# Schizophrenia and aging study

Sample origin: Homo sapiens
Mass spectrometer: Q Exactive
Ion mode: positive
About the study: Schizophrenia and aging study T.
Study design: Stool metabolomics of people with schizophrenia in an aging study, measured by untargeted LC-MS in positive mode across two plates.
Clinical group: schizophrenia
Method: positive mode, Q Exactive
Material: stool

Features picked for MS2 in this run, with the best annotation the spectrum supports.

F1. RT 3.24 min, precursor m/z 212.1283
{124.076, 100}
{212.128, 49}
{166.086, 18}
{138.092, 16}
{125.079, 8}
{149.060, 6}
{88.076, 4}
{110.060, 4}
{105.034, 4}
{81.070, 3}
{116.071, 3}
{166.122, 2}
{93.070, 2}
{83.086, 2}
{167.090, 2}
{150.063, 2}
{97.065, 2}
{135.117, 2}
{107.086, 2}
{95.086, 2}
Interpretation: Ion formula C11H18NO3+; adduct and structure open.
Annotated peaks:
- m/z 124.076 C7H10NO+ (C4H8O2 lost)
- m/z 138.092 C8H12NO+ (C3H6O2 lost)
- m/z 149.060 C9H9O2+ (C2H9NO lost)
- m/z 166.086 C9H12NO2+ (C2H6O lost)
- m/z 212.128 precursor

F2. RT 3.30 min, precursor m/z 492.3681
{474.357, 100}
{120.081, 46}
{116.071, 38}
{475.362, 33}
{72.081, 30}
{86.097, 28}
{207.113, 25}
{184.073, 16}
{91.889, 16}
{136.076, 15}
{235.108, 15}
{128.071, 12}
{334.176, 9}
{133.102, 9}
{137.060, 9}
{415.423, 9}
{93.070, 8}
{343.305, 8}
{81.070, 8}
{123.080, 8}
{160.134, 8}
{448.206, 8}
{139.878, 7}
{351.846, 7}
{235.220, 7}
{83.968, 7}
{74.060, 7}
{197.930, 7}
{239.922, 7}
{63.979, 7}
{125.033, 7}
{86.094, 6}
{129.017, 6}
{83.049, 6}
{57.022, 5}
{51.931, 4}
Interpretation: Ion formula C29H50NO5+; adduct and structure open.
Annotated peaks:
- m/z 72.081 C4H10N+
- m/z 74.060 C3H8NO+
- m/z 81.070 C6H9+
- m/z 83.049 C5H7O+
- m/z 86.097 C5H12N+
- m/z 93.070 C7H9+
- m/z 116.071 C5H10NO2+
- m/z 120.081 C8H10N+
- m/z 123.080 C8H11O+
- m/z 128.071 C6H10NO2+
- m/z 129.017 C5H5O4+
- m/z 133.102 C10H13+
- m/z 136.076 C8H10NO+
- m/z 137.060 C8H9O2+
- m/z 160.134 C8H18NO2+
- m/z 184.073 C9H12O4+•
- m/z 474.357 C29H48NO4+ (H2O lost)

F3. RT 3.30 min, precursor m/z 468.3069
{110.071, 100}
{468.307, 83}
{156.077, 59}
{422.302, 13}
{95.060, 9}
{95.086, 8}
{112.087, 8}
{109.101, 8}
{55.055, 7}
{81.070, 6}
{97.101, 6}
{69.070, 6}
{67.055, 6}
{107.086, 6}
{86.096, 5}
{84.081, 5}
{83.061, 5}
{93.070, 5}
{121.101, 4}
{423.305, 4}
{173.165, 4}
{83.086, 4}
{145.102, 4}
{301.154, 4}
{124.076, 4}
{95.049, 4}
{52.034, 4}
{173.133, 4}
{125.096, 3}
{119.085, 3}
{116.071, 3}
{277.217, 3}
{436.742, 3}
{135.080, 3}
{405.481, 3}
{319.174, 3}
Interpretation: Likely formula C24H41N3O6 ([M+H]+, ion C24H42N3O6+).
Possible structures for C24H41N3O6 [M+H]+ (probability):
- CCCCCCCCC1OOC(CCCCCCCC(=O)NC(Cc2cnc[nH]2)C(=O)O)O1 (in silico), p=21%
- not listed, p=79%
Annotated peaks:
- m/z 55.055 C4H7+
- m/z 67.055 C5H7+
- m/z 69.070 C5H9+
- m/z 81.070 C6H9+
- m/z 83.061 C4H7N2+
- m/z 83.086 C6H11+
- m/z 84.081 C5H10N+
- m/z 86.096 C5H12N+
- m/z 93.070 C7H9+
- m/z 95.060 C5H7N2+
- m/z 95.086 C7H11+
- m/z 97.101 C7H13+
- m/z 107.086 C8H11+
- m/z 109.101 C8H13+
- m/z 110.071 C5H8N3+
- m/z 112.087 C5H10N3+
- m/z 121.101 C9H13+
- m/z 145.102 C11H13+
- m/z 156.077 C6H10N3O2+
- m/z 173.165 C9H21N2O+
- m/z 422.302 C23H40N3O4+ (CH2O2 lost)
- m/z 468.307 precursor

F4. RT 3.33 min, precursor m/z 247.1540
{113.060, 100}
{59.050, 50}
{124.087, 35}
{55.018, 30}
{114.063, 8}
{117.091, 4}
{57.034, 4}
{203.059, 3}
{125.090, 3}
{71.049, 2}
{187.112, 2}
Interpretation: Likely formula C12H22O5 ([M+H]+, ion C12H23O5+).
Annotated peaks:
- m/z 55.018 C3H3O+
- m/z 57.034 C3H5O+
- m/z 59.050 C3H7O+
- m/z 113.060 C6H9O2+
- m/z 117.091 C6H13O2+

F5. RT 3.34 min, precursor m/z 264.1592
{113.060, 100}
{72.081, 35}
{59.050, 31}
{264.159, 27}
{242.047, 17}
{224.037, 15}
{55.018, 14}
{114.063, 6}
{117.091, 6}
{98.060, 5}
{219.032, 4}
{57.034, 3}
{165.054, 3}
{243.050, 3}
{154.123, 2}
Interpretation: Ion formula C15H22NO3+; adduct and structure open.
Annotated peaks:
- m/z 55.018 C3H3O+
- m/z 59.050 C3H7O+
- m/z 72.081 C4H10N+
- m/z 98.060 C5H8NO+
- m/z 113.060 C6H9O2+
- m/z 117.091 C6H13O2+
- m/z 264.159 precursor

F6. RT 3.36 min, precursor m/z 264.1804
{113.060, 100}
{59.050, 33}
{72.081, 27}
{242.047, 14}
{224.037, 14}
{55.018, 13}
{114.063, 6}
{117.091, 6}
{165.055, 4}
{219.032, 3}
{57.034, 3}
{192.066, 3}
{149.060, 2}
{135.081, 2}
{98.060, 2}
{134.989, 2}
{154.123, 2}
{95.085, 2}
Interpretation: Ion formula C12H26NO5+; adduct and structure open.
Annotated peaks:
- m/z 55.018 C3H3O+
- m/z 59.050 C3H7O+
- m/z 113.060 C6H9O2+
- m/z 117.091 C6H13O2+

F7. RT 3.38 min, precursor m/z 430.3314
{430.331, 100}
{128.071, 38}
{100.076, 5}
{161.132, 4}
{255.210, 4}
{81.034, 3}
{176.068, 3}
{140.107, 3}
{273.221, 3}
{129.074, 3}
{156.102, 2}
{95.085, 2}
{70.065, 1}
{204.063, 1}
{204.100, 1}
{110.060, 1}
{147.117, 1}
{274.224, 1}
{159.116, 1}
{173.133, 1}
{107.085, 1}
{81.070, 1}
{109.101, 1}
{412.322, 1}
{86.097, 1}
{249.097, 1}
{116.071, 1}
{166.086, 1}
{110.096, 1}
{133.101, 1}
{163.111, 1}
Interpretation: Likely formula C27H43NO3 ([M+H]+, ion C27H44NO3+).
Annotated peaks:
- m/z 81.034 C5H5O+
- m/z 95.085 C7H11+
- m/z 100.076 C5H10NO+
- m/z 128.071 C6H10NO2+
- m/z 140.107 C8H14NO+
- m/z 156.102 C8H14NO2+
- m/z 161.132 C12H17+
- m/z 255.210 C19H27+
- m/z 273.221 C19H29O+
- m/z 430.331 precursor

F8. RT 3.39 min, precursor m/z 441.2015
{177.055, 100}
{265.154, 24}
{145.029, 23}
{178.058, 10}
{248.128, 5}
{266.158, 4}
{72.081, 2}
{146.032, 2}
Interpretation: [M+H]+ of Diferuloyl putrescine (C24H28N2O6); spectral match. C(CCCNC(=O)C=Cc1ccc(O)c(OC)c1)NC(=O)C=Cc1ccc(O)c(OC)c1.
Annotated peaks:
- m/z 145.029 C9H5O2+
- m/z 177.055 C10H9O3+ feruloyl acylium
- m/z 248.128 C14H18NO3+
- m/z 265.154 C14H21N2O3+

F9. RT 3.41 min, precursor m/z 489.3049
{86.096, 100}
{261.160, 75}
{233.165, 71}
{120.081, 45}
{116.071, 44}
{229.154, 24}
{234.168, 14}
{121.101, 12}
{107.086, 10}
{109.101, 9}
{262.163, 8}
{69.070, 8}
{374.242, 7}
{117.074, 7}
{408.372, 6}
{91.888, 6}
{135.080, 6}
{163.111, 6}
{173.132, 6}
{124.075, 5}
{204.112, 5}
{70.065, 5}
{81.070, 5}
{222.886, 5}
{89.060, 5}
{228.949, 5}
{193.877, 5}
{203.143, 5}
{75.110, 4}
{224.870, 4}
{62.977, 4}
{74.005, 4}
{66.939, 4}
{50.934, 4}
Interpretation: Likely formula C26H40N4O5 ([M+H]+, ion C26H41N4O5+).
Possible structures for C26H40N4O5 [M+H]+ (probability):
- CCC(C)C(N)C(=O)NC(Cc1ccccc1)C(=O)NC(C(=O)N1CCCC1C(=O)O)C(C)CC (in silico), p=9%
- CCC(C)C(N)C(=O)NC(Cc1ccccc1)C(=O)NC(CC(C)C)C(=O)N1CCCC1C(=O)O (in silico), p=3%
- CCC(C)C(NC(=O)C(Cc1ccccc1)NC(=O)C(N)CC(C)C)C(=O)N1CCCC1C(=O)O (in silico), p=3%
- not listed, p=85%
Annotated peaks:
- m/z 69.070 C5H9+
- m/z 70.065 C4H8N+
- m/z 81.070 C6H9+
- m/z 86.096 C5H12N+
- m/z 107.086 C8H11+
- m/z 109.101 C8H13+
- m/z 116.071 C5H10NO2+
- m/z 120.081 C8H10N+
- m/z 121.101 C9H13+
- m/z 124.075 C7H10NO+
- m/z 135.080 C9H11O+
- m/z 163.111 C11H15O+
- m/z 173.132 C13H17+
- m/z 203.143 C14H19O+
- m/z 229.154 C11H21N2O3+
- m/z 233.165 C14H21N2O+
- m/z 261.160 C15H21N2O2+

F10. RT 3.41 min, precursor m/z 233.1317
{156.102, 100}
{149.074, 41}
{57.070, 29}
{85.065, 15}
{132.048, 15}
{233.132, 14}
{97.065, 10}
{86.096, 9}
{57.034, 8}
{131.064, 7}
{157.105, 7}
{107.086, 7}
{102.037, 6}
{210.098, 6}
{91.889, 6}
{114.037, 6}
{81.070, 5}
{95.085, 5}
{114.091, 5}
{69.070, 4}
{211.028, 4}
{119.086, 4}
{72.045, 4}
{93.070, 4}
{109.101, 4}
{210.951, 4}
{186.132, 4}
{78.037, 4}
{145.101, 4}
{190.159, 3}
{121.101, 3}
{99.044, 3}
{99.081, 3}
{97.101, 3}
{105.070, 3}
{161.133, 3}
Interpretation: Likely formula C10H20N2O2S ([M+H]+, ion C10H21N2O2S+).
Possible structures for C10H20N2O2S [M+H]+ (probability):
- CCC(C)C(=O)NCCC(=O)NCCS (in silico), p=15%
- not listed, p=85%
Annotated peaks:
- m/z 57.034 C3H5O+
- m/z 57.070 C4H9+
- m/z 69.070 C5H9+
- m/z 72.045 C3H6NO+
- m/z 81.070 C6H9+
- m/z 85.065 C5H9O+
- m/z 86.096 C5H12N+
- m/z 95.085 C7H11+
- m/z 97.065 C6H9O+
- m/z 102.037 C4H8NS+
- m/z 107.086 C8H11+
- m/z 114.037 C5H8NS+
- m/z 114.091 C6H12NO+
- m/z 119.086 C9H11+
- m/z 131.064 C5H11N2S+
- m/z 132.048 C5H10NOS+
- m/z 149.074 C5H13N2OS+ (C5H8O lost)
- m/z 156.102 C8H14NO2+ (C2H7NS lost)
- m/z 233.132 precursor

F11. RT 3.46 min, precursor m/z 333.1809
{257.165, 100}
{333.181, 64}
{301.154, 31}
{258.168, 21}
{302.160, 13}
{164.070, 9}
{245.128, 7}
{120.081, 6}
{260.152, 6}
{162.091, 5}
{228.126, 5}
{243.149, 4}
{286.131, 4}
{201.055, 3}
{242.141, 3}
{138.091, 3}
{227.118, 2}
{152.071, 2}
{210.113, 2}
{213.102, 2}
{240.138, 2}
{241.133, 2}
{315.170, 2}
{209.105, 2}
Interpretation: Likely formula C18H24N2O4 ([M+H]+, ion C18H25N2O4+).
Annotated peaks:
- m/z 120.081 C8H10N+
- m/z 162.091 C10H12NO+
- m/z 164.070 C9H10NO2+
- m/z 243.149 C15H19N2O+ (C3H6O3 lost)
- m/z 245.128 C14H17N2O2+ (C4H8O2 lost)
- m/z 257.165 C16H21N2O+ (C2H4O3 lost)
- m/z 301.154 C17H21N2O3+ (CH4O lost)
- m/z 333.181 precursor

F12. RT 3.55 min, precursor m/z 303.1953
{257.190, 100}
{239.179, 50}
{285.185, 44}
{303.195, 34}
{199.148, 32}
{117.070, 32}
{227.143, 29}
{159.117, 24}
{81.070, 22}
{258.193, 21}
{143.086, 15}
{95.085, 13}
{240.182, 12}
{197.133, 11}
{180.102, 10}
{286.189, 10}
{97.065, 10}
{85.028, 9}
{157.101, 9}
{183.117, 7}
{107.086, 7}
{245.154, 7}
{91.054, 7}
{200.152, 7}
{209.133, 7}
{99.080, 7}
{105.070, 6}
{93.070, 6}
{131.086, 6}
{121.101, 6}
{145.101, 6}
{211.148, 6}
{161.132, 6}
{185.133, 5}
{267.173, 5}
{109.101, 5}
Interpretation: Ion formula C19H27O3+; adduct and structure open.
Annotated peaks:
- m/z 81.070 C6H9+
- m/z 85.028 C4H5O2+
- m/z 91.054 C7H7+
- m/z 93.070 C7H9+
- m/z 95.085 C7H11+
- m/z 97.065 C6H9O+
- m/z 99.080 C6H11O+
- m/z 105.070 C8H9+
- m/z 107.086 C8H11+
- m/z 109.101 C8H13+
- m/z 117.070 C9H9+
- m/z 121.101 C9H13+
- m/z 131.086 C10H11+
- m/z 143.086 C11H11+
- m/z 145.101 C11H13+
- m/z 157.101 C12H13+
- m/z 159.117 C12H15+
- m/z 161.132 C12H17+
- m/z 183.117 C14H15+
- m/z 185.133 C14H17+
- m/z 197.133 C15H17+
- m/z 199.148 C15H19+
- m/z 209.133 C16H17+ (C3H10O3 lost)
- m/z 211.148 C16H19+ (C3H8O3 lost)
- m/z 227.143 C16H19O+ (C3H8O2 lost)
- m/z 239.179 C18H23+ (CH2O2 + H2O lost)
- m/z 245.154 C16H21O2+ (C3H6O lost)
- m/z 257.190 C18H25O+ (CH2O2 lost)
- m/z 285.185 C19H25O2+ (H2O lost)
- m/z 303.195 precursor

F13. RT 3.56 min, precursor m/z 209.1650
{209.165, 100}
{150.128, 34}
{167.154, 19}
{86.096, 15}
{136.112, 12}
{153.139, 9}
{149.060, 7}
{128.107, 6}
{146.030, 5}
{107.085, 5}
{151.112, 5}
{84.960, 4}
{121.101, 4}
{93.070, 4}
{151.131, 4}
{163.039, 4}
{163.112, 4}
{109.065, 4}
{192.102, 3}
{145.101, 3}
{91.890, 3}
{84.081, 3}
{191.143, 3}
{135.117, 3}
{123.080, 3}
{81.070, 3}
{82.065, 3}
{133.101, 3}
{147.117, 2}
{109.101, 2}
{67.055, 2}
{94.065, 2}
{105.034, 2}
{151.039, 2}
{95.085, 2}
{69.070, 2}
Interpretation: Likely formula C12H20N2O ([M+H]+, ion C12H21N2O+).
Annotated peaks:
- m/z 67.055 C5H7+
- m/z 69.070 C5H9+
- m/z 81.070 C6H9+
- m/z 82.065 C5H8N+
- m/z 84.081 C5H10N+
- m/z 86.096 C5H12N+
- m/z 93.070 C7H9+
- m/z 94.065 C6H8N+
- m/z 95.085 C7H11+
- m/z 105.034 C7H5O+
- m/z 107.085 C8H11+
- m/z 109.065 C7H9O+
- m/z 109.101 C8H13+
- m/z 121.101 C9H13+ (C3H8N2O lost)
- m/z 123.080 C8H11O+ (C4H10N2 lost)
- m/z 128.107 C7H14NO+ (C5H7N lost)
- m/z 133.101 C10H13+ (C2H8N2O lost)
- m/z 135.117 C10H15+ (C2H6N2O lost)
- m/z 136.112 C9H14N+ (C3H7NO lost)
- m/z 145.101 C11H13+ (CH8N2O lost)
- m/z 147.117 C11H15+ (CH6N2O lost)
- m/z 150.128 C10H16N+ (C2H5NO lost)
- m/z 151.112 C10H15O+ (C2H6N2 lost)
- m/z 153.139 C9H17N2+ (C3H4O lost)
- m/z 163.112 C11H15O+ (CH6N2 lost)
- m/z 167.154 C10H19N2+ (C2H2O lost)
- m/z 209.165 precursor

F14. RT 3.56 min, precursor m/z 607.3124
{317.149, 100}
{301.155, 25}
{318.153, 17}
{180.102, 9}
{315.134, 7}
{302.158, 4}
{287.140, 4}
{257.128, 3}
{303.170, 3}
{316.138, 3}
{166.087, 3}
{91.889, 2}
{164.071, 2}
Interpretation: Ion formula C33H43N4O7+; adduct and structure open.
Annotated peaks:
- m/z 180.102 C10H14NO2+
- m/z 301.155 C17H21N2O3+
- m/z 315.134 C17H19N2O4+
- m/z 317.149 C17H21N2O4+

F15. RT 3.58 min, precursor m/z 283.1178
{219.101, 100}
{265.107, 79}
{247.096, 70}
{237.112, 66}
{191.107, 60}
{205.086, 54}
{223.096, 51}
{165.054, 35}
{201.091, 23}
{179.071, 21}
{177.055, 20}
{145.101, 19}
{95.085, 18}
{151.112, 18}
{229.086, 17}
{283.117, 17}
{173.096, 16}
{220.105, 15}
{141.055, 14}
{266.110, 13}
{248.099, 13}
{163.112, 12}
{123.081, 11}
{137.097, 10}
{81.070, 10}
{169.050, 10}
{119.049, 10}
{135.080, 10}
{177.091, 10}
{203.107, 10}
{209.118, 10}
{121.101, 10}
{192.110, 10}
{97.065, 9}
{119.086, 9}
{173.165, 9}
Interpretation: Likely formula C14H18O6 ([M+H]+, ion C14H19O6+).
Annotated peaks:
- m/z 81.070 C6H9+
- m/z 95.085 C7H11+
- m/z 97.065 C6H9O+
- m/z 119.049 C8H7O+
- m/z 119.086 C9H11+
- m/z 121.101 C9H13+
- m/z 123.081 C8H11O+
- m/z 135.080 C9H11O+
- m/z 137.097 C9H13O+
- m/z 141.055 C7H9O3+
- m/z 145.101 C11H13+
- m/z 151.112 C10H15O+
- m/z 163.112 C11H15O+
- m/z 165.054 C9H9O3+
- m/z 169.050 C8H9O4+
- m/z 173.096 C12H13O+
- m/z 177.055 C10H9O3+
- m/z 177.091 C11H13O2+
- m/z 179.071 C10H11O3+
- m/z 191.107 C12H15O2+ (C2H4O4 lost)
- m/z 201.091 C13H13O2+ (CH6O4 lost)
- m/z 203.107 C13H15O2+ (CH4O4 lost)
- m/z 205.086 C12H13O3+ (C2H6O3 lost)
- m/z 209.118 C12H17O3+ (C2H2O3 lost)
- m/z 219.101 C13H15O3+ (CH2O2 + H2O lost)
- m/z 223.096 C12H15O4+ (C2H4O2 lost)
- m/z 229.086 C14H13O3+ (3 H2O lost)
- m/z 237.112 C13H17O4+ (CH2O2 lost)
- m/z 247.096 C14H15O4+ (2 H2O lost)
- m/z 265.107 C14H17O5+ (H2O lost)
- m/z 283.117 precursor

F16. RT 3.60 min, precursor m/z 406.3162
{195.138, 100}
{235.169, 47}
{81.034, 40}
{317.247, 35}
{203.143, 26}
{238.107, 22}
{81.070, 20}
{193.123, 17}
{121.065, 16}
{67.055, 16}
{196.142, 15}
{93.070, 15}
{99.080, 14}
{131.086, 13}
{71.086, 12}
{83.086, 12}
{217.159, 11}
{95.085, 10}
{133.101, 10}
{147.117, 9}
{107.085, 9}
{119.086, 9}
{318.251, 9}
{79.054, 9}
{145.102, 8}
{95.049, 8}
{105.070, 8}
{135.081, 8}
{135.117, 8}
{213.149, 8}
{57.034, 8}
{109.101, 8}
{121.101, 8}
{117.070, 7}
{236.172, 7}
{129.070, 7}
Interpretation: Likely formula C21H40O6 ([M+NH4]+, ion C21H44NO6+).
Annotated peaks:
- m/z 57.034 C3H5O+
- m/z 67.055 C5H7+
- m/z 71.086 C5H11+
- m/z 79.054 C6H7+
- m/z 81.034 C5H5O+
- m/z 81.070 C6H9+
- m/z 83.086 C6H11+
- m/z 93.070 C7H9+
- m/z 95.049 C6H7O+
- m/z 95.085 C7H11+
- m/z 99.080 C6H11O+
- m/z 105.070 C8H9+
- m/z 107.085 C8H11+
- m/z 109.101 C8H13+
- m/z 117.070 C9H9+
- m/z 119.086 C9H11+
- m/z 121.065 C8H9O+
- m/z 121.101 C9H13+
- m/z 129.070 C10H9+
- m/z 131.086 C10H11+
- m/z 133.101 C10H13+
- m/z 135.081 C9H11O+
- m/z 135.117 C10H15+
- m/z 145.102 C11H13+
- m/z 147.117 C11H15+
- m/z 193.123 C12H17O2+
- m/z 195.138 C12H19O2+
- m/z 203.143 C14H19O+
- m/z 213.149 C12H21O3+
- m/z 217.159 C15H21O+
- m/z 317.247 C21H33O2+ (H11NO4 lost)

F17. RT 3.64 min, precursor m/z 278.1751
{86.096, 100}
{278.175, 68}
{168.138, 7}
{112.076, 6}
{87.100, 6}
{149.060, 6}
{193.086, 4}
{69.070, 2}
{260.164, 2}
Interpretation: Ion formula C16H24NO3+; adduct and structure open.
Annotated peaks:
- m/z 86.096 C5H12N+
- m/z 112.076 C6H10NO+
- m/z 149.060 C9H9O2+
- m/z 168.138 C10H18NO+
- m/z 193.086 C11H13O3+ (C5H11N lost)
- m/z 278.175 precursor

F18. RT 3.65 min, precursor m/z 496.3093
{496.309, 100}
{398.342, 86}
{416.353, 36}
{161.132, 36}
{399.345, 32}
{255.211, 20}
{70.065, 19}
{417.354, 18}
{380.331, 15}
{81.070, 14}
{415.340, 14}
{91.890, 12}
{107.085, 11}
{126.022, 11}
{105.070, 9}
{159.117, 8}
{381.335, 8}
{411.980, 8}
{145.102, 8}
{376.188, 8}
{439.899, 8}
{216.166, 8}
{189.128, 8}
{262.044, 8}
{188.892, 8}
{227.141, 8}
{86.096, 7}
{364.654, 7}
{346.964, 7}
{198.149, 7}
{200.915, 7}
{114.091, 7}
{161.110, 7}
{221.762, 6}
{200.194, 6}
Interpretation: Ion formula C27H46NO5S+; adduct and structure open.
Possible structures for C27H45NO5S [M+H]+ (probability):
- CC(C)CCCC(C)C1CCC2C3CC(=NO)C4=CC(OS(=O)(=O)O)CCC4(C)C3CCC12C, p=14%
- CC1CCC2(NC1)OC1CC3C4CCC5CC(OS(=O)(=O)O)CCC5(C)C4CCC3(C)C1C2C (in silico), p=3%
- not listed, p=83%
Annotated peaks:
- m/z 70.065 C4H8N+
- m/z 81.070 C6H9+
- m/z 86.096 C5H12N+
- m/z 105.070 C8H9+
- m/z 107.085 C8H11+
- m/z 114.091 C6H12NO+
- m/z 126.022 C2H8NO3S+
- m/z 145.102 C11H13+
- m/z 159.117 C12H15+
- m/z 161.132 C12H17+
- m/z 189.128 C13H17O+
- m/z 198.149 C11H20NO2+
- m/z 255.211 C19H27+
- m/z 398.342 C27H44NO+ (H2O4S lost)
- m/z 416.353 C27H46NO2+ (SO3 lost)
- m/z 496.309 precursor
